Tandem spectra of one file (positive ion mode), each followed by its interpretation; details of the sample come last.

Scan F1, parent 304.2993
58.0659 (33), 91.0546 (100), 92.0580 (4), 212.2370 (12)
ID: [M]+ of C21H38N: Benzododecinium, CCCCCCCCCCCC[N+](C)(C)Cc1ccccc1, or an isomer much like it. Likely class: Benzene and substituted derivatives. Elutes at 8.1 min. Energy setting: 55.
Peak formulas, by exact mass: 58.0659 C3H8N+; 91.0546 C7H7+; 212.2370 C14H30N+
Structure candidates for C21H38N [M]+, most likely first: 97% Benzododecinium, CCCCCCCCCCCC[N+](C)(C)Cc1ccccc1; 3% not listed

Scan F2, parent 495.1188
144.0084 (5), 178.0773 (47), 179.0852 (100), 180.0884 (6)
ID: Likely formula C23H24N2O7S ([M+Na]+, ion C23H24N2NaO7S+). Another ion of the same compound would help confirm this. Elutes at 8.1 min. Energy setting: 55.

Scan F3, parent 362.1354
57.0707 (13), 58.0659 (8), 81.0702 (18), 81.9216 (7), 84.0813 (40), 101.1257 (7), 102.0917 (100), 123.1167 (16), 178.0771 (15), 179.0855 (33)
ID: Likely formula C20H21NO4 ([M+Na]+, ion C20H21NNaO4+). Likely class: Fluorenes. Another ion of the same compound would help confirm this. Elutes at 8.1 min. Energy setting: 55.
Peak formulas, by exact mass: 57.0707 C4H9+; 58.0659 C3H8N+; 81.0702 C6H9+; 84.0813 C5H10N+; 102.0917 C5H12NO+; 123.1167 C9H15+; 178.0771 C14H10+•; 179.0855 C14H11+

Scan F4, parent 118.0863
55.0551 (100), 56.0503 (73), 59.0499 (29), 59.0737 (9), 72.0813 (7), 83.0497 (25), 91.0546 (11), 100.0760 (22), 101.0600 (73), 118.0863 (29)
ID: Composition C5H12NO2+; not identified further. Likely class: Fatty Acyls. Elutes at 8.1 min. Energy setting: 55.
Peak formulas, by exact mass: 55.0551 C4H7+; 56.0503 C3H6N+; 59.0499 C3H7O+; 72.0813 C4H10N+; 83.0497 C5H7O+; 100.0760 C5H10NO+; 101.0600 C5H9O2+; 118.0863 C5H12NO2+ precursor

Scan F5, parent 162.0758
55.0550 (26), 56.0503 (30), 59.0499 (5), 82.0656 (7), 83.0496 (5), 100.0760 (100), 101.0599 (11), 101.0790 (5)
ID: Likely formula C6H11NO4 ([M+H]+, ion C6H12NO4+). Elutes at 8.1 min. Energy setting: 55.
Peak formulas, by exact mass: 55.0550 C4H7+; 56.0503 C3H6N+; 59.0499 C3H7O+; 82.0656 C5H8N+; 83.0496 C5H7O+; 100.0760 C5H10NO+; 101.0599 C5H9O2+
Structure candidates for C6H11NO4 [M+H]+, most likely first: 18% 5-(carboxyamino)pentanoic acid, O=C(O)CCCCNC(=O)O; 82% not listed

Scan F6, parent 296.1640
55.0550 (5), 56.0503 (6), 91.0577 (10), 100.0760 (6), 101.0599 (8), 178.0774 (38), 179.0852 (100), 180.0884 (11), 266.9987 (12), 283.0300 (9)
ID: Composition C19H22NO2+; not identified further. Likely class: Fluorenes. Elutes at 8.2 min. Energy setting: 55.
Peak formulas, by exact mass: 55.0550 C4H7+; 56.0503 C3H6N+; 100.0760 C5H10NO+; 101.0599 C5H9O2+; 178.0774 C14H10+•; 179.0852 C14H11+

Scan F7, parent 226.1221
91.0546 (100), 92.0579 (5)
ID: Composition C15H16NO+; not identified further. Elutes at 8.2 min. Energy setting: 55.
Peak formulas, by exact mass: 91.0546 C7H7+

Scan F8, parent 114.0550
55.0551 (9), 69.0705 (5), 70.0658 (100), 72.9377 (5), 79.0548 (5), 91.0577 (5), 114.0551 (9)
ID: Composition C5H8NO2+; not identified further. Possibly formed in the source. Elutes at 8.4 min. Energy setting: 55.
Peak formulas, by exact mass: 55.0551 C4H7+; 70.0658 C4H8N+; 114.0551 C5H8NO2+ precursor

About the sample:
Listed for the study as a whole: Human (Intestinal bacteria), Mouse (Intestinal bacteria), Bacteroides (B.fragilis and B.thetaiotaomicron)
Mass spectrometer: Thermo Q-Exactive HF
Preparation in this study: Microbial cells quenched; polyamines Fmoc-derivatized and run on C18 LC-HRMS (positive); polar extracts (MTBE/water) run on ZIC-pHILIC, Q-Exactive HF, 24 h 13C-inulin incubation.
Time: 24 h
Treatment: 13C-labelled inulin tracer
Method: Fmoc-derivatization-LC-HRMS
Material: microbial cells
This injection: sample source: mouse feces
Data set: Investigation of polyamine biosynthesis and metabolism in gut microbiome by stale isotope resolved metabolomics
